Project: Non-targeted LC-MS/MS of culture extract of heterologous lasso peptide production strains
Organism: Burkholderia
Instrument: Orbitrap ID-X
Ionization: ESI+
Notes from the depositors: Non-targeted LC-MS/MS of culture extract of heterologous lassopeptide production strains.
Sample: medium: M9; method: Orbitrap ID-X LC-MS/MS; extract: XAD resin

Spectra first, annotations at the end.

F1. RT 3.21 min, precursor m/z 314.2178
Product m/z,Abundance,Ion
195.1230,6,C8H19O5+
133.0860,33,
90.0548,3,
89.0596,100,C4H9O2+
87.0440,5,C4H7O2+
86.0963,7,
84.0443,4,
59.0490,21,C3H7O+
F2. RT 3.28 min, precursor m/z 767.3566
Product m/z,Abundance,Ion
635.3027,16,C29H43N6O10+
607.3084,8,
569.2925,57,
552.2662,9,
551.2792,4,
522.2188,50,
494.2242,8,
472.2400,9,
455.2486,6,
437.2397,26,
409.2451,21,
393.1776,13,
365.1816,5,C17H25N4O5+
340.1867,10,
324.1556,100,
312.1923,3,
296.1610,32,
296.1242,30,
278.1140,18,
250.1188,5,C12H16N3O3+
246.1450,8,
227.1027,37,C10H15N2O4+
199.1078,7,C9H15N2O3+
195.1127,25,C10H15N2O2+
133.0606,8,C4H9N2O3+
102.0548,3,
86.0962,4,
F3. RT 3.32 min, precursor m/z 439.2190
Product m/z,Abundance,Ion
439.2178,28,precursor
350.1343,10,C16H20N3O6+ loss of C4H11NO
303.2024,67,C13H27N4O4+
286.1760,16,C13H24N3O4+
285.1920,13,C13H25N4O3+
269.1495,4,
253.1655,4,
220.0967,17,C12H14NO3+
215.1026,18,C9H15N2O4+
214.1185,20,C9H16N3O3+
198.1598,13,C10H20N3O+
197.0918,14,C9H13N2O3+
183.0763,4,C8H11N2O3+
170.0812,5,C8H12NO3+
155.0813,8,C7H11N2O2+
137.0232,21,C7H5O3+
89.1072,14,C4H13N2+
84.0807,100,C5H10N+
72.0807,99,C4H10N+
70.0651,4,

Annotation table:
F1 (314.2178): Likely formula C13H28O7 ([M+NH4]+, ion C13H32NO7+). Likely class: Organooxygen compounds.
Candidates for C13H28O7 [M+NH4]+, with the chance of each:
- hexaethylene glycol monomethyl ether, COCCOCCOCCOCCOCCOCCO, p=30%
- OCCCOCCOCCOCCOCCOCCO, p=25%
- CC(O)COCCOCCOCCOCCOCCO, p=7%
- something else, p=38%
F2 (767.3566): Likely formula C33H50N8O13 ([M+H]+, ion C33H51N8O13+). (p = 0.93)
F3 (439.2190): Likely formula C20H30N4O7 ([M+H]+, ion C20H31N4O7+). (p = 0.85)
